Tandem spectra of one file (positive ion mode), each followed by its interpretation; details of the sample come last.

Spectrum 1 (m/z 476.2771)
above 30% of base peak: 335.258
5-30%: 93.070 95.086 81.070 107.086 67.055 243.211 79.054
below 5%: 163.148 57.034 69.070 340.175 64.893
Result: LPE 18:3, C23H42NO7P, [M+H]+; lysophosphatidylethanolamine by its class-specific fragments. The chain is known only by its carbons and double bonds. Elutes at 15.6 min.
Peak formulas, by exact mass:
335.258 C21H35O3+
243.211 C18H27+
163.148 C12H19+
107.086 C8H11+
95.086 C7H11+
93.070 C7H9+
81.070 C6H9+
79.054 C6H7+
67.055 C5H7+
57.034 C3H5O+

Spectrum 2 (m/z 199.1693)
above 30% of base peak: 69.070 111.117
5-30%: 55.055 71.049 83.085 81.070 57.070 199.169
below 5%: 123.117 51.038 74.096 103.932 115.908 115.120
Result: Ion formula C12H23O2+; adduct and structure open. Elutes at 15.2 min.
Peak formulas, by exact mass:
199.169 precursor
123.117 C9H15+ loss of C3H8O2
111.117 C8H15+ loss of C4H8O2
83.085 C6H11+
81.070 C6H9+
71.049 C4H7O+
69.070 C5H9+
57.070 C4H9+
55.055 C4H7+

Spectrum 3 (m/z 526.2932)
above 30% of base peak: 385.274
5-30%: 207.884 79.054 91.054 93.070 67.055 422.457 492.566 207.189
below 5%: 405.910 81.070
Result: Level 3: LPE 22:6 | C27H44NO7P | [M+H]+. Elutes at 15.5 min.
Peak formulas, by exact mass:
385.274 C25H37O3+
93.070 C7H9+
91.054 C7H7+
81.070 C6H9+
79.054 C6H7+
67.055 C5H7+

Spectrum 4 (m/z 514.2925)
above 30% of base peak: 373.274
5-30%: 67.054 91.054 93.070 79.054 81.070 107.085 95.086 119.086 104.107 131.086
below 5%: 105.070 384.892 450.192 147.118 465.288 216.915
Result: Lipid: LPE 21:5 (C26H44NO7P, [M+H]+). Double-bond position and branching are not determined. Elutes at 15.9 min.
Peak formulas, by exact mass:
373.274 C24H37O3+
131.086 C10H11+
119.086 C9H11+
107.085 C8H11+
105.070 C8H9+
95.086 C7H11+
93.070 C7H9+
91.054 C7H7+
81.070 C6H9+
79.054 C6H7+
67.054 C5H7+

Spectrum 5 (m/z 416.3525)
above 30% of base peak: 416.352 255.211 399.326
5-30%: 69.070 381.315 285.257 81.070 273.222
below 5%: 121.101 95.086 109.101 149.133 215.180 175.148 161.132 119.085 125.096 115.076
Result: Ion formula C27H46NO2+; adduct and structure open. Elutes at 15.3 min.
Peak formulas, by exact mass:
416.352 precursor
399.326 C27H43O2+ loss of NH3
381.315 C27H41O+ loss of H2O + NH3
285.257 C21H33+
273.222 C19H29O+
255.211 C19H27+
215.180 C16H23+
175.148 C13H19+
161.132 C12H17+
149.133 C11H17+
125.096 C8H13O+
121.101 C9H13+
119.085 C9H11+
115.076 C6H11O2+
109.101 C8H13+
95.086 C7H11+
81.070 C6H9+
69.070 C5H9+

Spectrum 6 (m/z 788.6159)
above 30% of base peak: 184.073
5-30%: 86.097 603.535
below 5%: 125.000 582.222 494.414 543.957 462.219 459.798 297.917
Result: Fragments are those of a phosphatidylcholine. Mass fits PC 36:1, C44H86NO8P, as [M+H]+. Sum composition; the individual chains are not resolved. Elutes at 15.9 min.
Peak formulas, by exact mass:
603.535 C39H71O4+
184.073 C5H15NO4P+
125.000 C2H6O4P+
86.097 C5H12N+

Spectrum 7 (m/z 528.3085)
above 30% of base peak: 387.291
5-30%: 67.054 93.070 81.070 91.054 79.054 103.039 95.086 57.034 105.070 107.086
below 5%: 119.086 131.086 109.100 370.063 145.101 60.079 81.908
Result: Fragments are those of a lysophosphatidylethanolamine. Mass fits LPE 22:5, C27H46NO7P, as [M+H]+. Elutes at 16.0 min.
Peak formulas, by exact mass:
119.086 C9H11+
107.086 C8H11+
105.070 C8H9+
103.039 C4H7O3+
95.086 C7H11+
93.070 C7H9+
91.054 C7H7+
81.070 C6H9+
79.054 C6H7+
67.054 C5H7+
57.034 C3H5O+

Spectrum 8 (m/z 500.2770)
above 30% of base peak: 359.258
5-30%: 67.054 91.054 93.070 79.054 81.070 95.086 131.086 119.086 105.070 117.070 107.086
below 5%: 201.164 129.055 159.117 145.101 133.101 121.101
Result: Lipid: LPE 20:5 (C25H42NO7P, [M+H]+). Elutes at 15.5 min.
Peak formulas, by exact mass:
359.258 C23H35O3+
201.164 C15H21+
159.117 C12H15+
145.101 C11H13+
133.101 C10H13+
131.086 C10H11+
129.055 C6H9O3+
119.086 C9H11+
117.070 C9H9+
107.086 C8H11+
105.070 C8H9+
95.086 C7H11+
93.070 C7H9+
91.054 C7H7+
81.070 C6H9+
79.054 C6H7+
67.054 C5H7+

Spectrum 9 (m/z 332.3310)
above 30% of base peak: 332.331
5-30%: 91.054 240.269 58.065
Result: Benzyl-dimethyl-tetradecylammonium, CCCCCCCCCCCCCC[N+](C)(C)Cc1ccccc1 or a close isomer (C23H42N, [M]+). Likely class: Benzene and substituted derivatives. Elutes at 16.4 min.
Structure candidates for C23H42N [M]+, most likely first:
Benzyl-dimethyl-tetradecylammonium, CCCCCCCCCCCCCC[N+](C)(C)Cc1ccccc1: 0.97
none of these: 0.03
Peak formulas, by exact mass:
332.331 precursor
240.269 C16H34N+ loss of C7H8
91.054 C7H7+
58.065 C3H8N+

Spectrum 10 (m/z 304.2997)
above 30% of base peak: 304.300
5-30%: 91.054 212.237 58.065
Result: Benzododecinium, CCCCCCCCCCCC[N+](C)(C)Cc1ccccc1 or a close isomer (C21H38N, [M]+). Likely class: Benzene and substituted derivatives. Elutes at 15.5 min.
Structure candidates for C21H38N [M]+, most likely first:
Benzododecinium, CCCCCCCCCCCC[N+](C)(C)Cc1ccccc1: 0.97
none of these: 0.03
Peak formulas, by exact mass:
304.300 precursor
212.237 C14H30N+ loss of C7H8
91.054 C7H7+
58.065 C3H8N+

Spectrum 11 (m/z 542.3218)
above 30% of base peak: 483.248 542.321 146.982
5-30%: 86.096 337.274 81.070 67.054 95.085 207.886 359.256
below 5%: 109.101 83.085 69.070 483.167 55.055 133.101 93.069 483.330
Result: Likely formula C26H50NO7P ([M+Na]+, ion C26H50NNaO7P+). Likely class: Glycerophospholipids. Elutes at 16.4 min.
Peak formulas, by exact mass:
542.321 precursor
483.248 C23H41NaO7P+ loss of C3H9N
359.256 C21H36NaO3+
337.274 C21H37O3+
146.982 C2H5NaO4P+
109.101 C8H13+
95.085 C7H11+
86.096 C5H12N+
83.085 C6H11+
81.070 C6H9+
69.070 C5H9+
67.054 C5H7+

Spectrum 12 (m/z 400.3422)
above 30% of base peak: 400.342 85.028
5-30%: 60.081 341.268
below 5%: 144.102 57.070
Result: Ion formula C23H46NO4+; adduct and structure open. Likely class: Fatty Acyls. Elutes at 16.4 min.
Peak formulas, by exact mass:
400.342 precursor
341.268 C20H37O4+ loss of C3H9N
85.028 C4H5O2+
60.081 C3H10N+

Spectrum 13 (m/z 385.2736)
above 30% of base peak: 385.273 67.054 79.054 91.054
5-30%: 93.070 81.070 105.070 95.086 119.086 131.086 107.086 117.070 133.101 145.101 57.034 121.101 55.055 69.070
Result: Ion formula C25H37O3+; adduct and structure open. Elutes at 16.1 min.
Peak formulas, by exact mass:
385.273 precursor
145.101 C11H13+
133.101 C10H13+
131.086 C10H11+
121.101 C9H13+
119.086 C9H11+
117.070 C9H9+
107.086 C8H11+
105.070 C8H9+
95.086 C7H11+
93.070 C7H9+
91.054 C7H7+
81.070 C6H9+
79.054 C6H7+
69.070 C5H9+
67.054 C5H7+
57.034 C3H5O+
55.055 C4H7+

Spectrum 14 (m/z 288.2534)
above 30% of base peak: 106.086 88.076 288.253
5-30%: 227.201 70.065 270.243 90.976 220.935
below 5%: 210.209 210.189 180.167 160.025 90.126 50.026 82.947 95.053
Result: Putatively Lauryl diethanolamide (C16H33NO3, [M+H]+): CCCCCCCCCCCC(=O)N(CCO)CCO Chain, branch and double-bond positions are not determined. Belongs to Lipids and lipid-like molecules > Fatty Acyls. Elutes at 15.3 min.
Peak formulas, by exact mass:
288.253 precursor
270.243 C16H32NO2+ loss of H2O
227.201 C14H27O2+ loss of C2H7NO
106.086 C4H12NO2+
88.076 C4H10NO+
70.065 C4H8N+

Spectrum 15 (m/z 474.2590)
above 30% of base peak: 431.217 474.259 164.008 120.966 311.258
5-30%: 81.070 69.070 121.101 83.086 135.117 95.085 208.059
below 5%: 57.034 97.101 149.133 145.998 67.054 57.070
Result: Likely formula C21H42NO7P ([M+Na]+, ion C21H42NNaO7P+). Likely class: Glycerophospholipids. Elutes at 15.7 min.
Peak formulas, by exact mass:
474.259 precursor
431.217 C19H37NaO7P+ loss of C2H5N
311.258 C19H35O3+
164.008 C2H8NNaO4P+
135.117 C10H15+
121.101 C9H13+
97.101 C7H13+
95.085 C7H11+
83.086 C6H11+
81.070 C6H9+
69.070 C5H9+
57.034 C3H5O+

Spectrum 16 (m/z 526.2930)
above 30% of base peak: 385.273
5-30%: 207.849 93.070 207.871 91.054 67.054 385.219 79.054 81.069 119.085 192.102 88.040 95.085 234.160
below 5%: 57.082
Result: Level 3: LPE 22:6 | C27H44NO7P | [M+H]+. Elutes at 14.9 min.
Peak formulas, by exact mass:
385.273 C25H37O3+
192.102 C11H14NO2+
119.085 C9H11+
95.085 C7H11+
93.070 C7H9+
91.054 C7H7+
88.040 C3H6NO2+
81.069 C6H9+
79.054 C6H7+
67.054 C5H7+

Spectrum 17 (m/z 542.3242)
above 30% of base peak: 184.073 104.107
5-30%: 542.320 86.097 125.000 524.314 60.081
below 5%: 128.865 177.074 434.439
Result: LPC 20:5, C28H48NO7P, [M+H]+; lysophosphatidylcholine by its class-specific fragments. The chain is known only by its carbons and double bonds. Elutes at 15.8 min.
Peak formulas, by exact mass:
542.320 precursor
524.314 C28H47NO6P+ loss of H2O
184.073 C5H15NO4P+
125.000 C2H6O4P+
104.107 C5H14NO+
86.097 C5H12N+
60.081 C3H10N+

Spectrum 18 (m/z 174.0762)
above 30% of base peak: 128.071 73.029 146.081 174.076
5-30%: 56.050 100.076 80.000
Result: Ion formula C7H12NO4+; adduct and structure open. Elutes at 15.3 min.
Peak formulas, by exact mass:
174.076 precursor
146.081 C6H12NO3+ loss of CO
128.071 C6H10NO2+ loss of CH2O2
100.076 C5H10NO+ loss of C2H2O3
73.029 C3H5O2+
56.050 C3H6N+

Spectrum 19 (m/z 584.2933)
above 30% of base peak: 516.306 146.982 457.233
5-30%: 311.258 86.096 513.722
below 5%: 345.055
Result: No annotation. Elutes at 15.9 min.

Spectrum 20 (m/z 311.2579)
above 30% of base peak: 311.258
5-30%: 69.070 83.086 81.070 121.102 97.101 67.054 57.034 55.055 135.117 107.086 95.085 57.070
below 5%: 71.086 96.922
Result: Ion formula C19H35O3+; adduct and structure open. Elutes at 16.1 min.
Peak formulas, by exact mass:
311.258 precursor
135.117 C10H15+
121.102 C9H13+
107.086 C8H11+
97.101 C7H13+
95.085 C7H11+
83.086 C6H11+
81.070 C6H9+
71.086 C5H11+
69.070 C5H9+
67.054 C5H7+
57.070 C4H9+
57.034 C3H5O+
55.055 C4H7+

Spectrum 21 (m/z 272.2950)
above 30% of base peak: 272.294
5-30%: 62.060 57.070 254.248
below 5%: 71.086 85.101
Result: Likely formula C17H37NO ([M+H]+, ion C17H38NO+). Elutes at 15.3 min.
Structure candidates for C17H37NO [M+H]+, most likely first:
CCCCCCCCCCCCCC(C)NCCO (in silico): 0.12
2-pentadecoxyethanamine, CCCCCCCCCCCCCCCOCCN: 0.10
none of these: 0.78
Peak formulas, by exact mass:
272.294 precursor
85.101 C6H13+
71.086 C5H11+
62.060 C2H8NO+
57.070 C4H9+

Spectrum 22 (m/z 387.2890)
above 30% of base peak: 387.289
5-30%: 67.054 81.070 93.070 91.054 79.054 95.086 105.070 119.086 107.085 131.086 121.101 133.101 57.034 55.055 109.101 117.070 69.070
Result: Ion formula C25H39O3+; adduct and structure open. Elutes at 16.4 min.
Peak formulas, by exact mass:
387.289 precursor
133.101 C10H13+
131.086 C10H11+
121.101 C9H13+
119.086 C9H11+
117.070 C9H9+
109.101 C8H13+
107.085 C8H11+
105.070 C8H9+
95.086 C7H11+
93.070 C7H9+
91.054 C7H7+
81.070 C6H9+
79.054 C6H7+
69.070 C5H9+
67.054 C5H7+
57.034 C3H5O+
55.055 C4H7+

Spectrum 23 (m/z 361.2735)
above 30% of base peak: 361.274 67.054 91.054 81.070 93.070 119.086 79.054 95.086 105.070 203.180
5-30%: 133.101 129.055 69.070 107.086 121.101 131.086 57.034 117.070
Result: Ion formula C23H37O3+; adduct and structure open. Elutes at 16.2 min.
Peak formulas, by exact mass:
361.274 precursor
203.180 C15H23+
133.101 C10H13+
131.086 C10H11+
129.055 C6H9O3+
121.101 C9H13+
119.086 C9H11+
117.070 C9H9+
107.086 C8H11+
105.070 C8H9+
95.086 C7H11+
93.070 C7H9+
91.054 C7H7+
81.070 C6H9+
79.054 C6H7+
69.070 C5H9+
67.054 C5H7+
57.034 C3H5O+

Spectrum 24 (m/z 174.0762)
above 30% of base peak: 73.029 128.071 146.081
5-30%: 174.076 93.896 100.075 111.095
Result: Ion formula C7H12NO4+; adduct and structure open. Elutes at 15.7 min.
Peak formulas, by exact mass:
174.076 precursor
146.081 C6H12NO3+ loss of CO
128.071 C6H10NO2+ loss of CH2O2
100.075 C5H10NO+ loss of C2H2O3
73.029 C3H5O2+

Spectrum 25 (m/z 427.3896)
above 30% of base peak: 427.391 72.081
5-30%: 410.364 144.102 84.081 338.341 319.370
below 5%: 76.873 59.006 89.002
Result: Ion formula C25H51N2O3+; adduct and structure open. Elutes at 16.4 min.
Peak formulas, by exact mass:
427.391 precursor
410.364 C25H48NO3+ loss of NH3
338.341 C22H44NO+ loss of C3H7NO2
144.102 C7H14NO2+
84.081 C5H10N+
72.081 C4H10N+

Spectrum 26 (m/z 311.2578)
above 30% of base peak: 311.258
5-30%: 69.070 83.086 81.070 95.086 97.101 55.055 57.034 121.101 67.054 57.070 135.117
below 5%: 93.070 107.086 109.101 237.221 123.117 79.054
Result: Ion formula C19H35O3+; adduct and structure open. Likely class: Glycerolipids. Elutes at 15.7 min.
Peak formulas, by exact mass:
311.258 precursor
237.221 C16H29O+ loss of C3H6O2
135.117 C10H15+
123.117 C9H15+
121.101 C9H13+
109.101 C8H13+
107.086 C8H11+
97.101 C7H13+
95.086 C7H11+
93.070 C7H9+
83.086 C6H11+
81.070 C6H9+
79.054 C6H7+
69.070 C5H9+
67.054 C5H7+
57.070 C4H9+
57.034 C3H5O+
55.055 C4H7+

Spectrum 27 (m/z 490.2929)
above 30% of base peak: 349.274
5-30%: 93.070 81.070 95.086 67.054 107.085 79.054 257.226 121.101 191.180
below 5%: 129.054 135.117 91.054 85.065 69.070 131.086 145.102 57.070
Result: Fragments are those of a lysophosphatidylethanolamine. Mass fits LPE 19:3, C24H44NO7P, as [M+H]+. Double-bond position and branching are not determined. Elutes at 16.3 min.
Peak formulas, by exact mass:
349.274 C22H37O3+
257.226 C19H29+
191.180 C14H23+
135.117 C10H15+
129.054 C6H9O3+
121.101 C9H13+
107.085 C8H11+
95.086 C7H11+
93.070 C7H9+
81.070 C6H9+
79.054 C6H7+
67.054 C5H7+

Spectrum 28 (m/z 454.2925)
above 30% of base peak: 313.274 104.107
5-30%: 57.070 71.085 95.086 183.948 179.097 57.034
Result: Level 3: LPE 16:0 | C21H44NO7P | [M+H]+. Branching and the place of the chain on the backbone are not determined. Elutes at 16.3 min.
Peak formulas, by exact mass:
313.274 C19H37O3+
95.086 C7H11+
71.085 C5H11+
57.070 C4H9+
57.034 C3H5O+

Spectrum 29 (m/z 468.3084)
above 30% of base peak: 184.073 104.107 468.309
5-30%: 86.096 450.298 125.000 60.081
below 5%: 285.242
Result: lysophosphatidylcholine; LPC 14:0; C22H46NO7P; [M+H]+. Branching and the place of the chain on the backbone are not determined. Elutes at 15.8 min.
Peak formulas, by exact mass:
468.309 precursor
450.298 C22H45NO6P+ loss of H2O
184.073 C5H15NO4P+
125.000 C2H6O4P+
104.107 C5H14NO+
86.096 C5H12N+
60.081 C3H10N+

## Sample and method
Mass spectrometer: Q Exactive HF
Preparation in this study: Untargeted LC-MS on Q Exactive HF with data-dependent acquisition, reversed-phase and HILIC, positive mode.
This injection: method: reversed-phase LC, positive mode, DDA; run type: pooled QC
Project: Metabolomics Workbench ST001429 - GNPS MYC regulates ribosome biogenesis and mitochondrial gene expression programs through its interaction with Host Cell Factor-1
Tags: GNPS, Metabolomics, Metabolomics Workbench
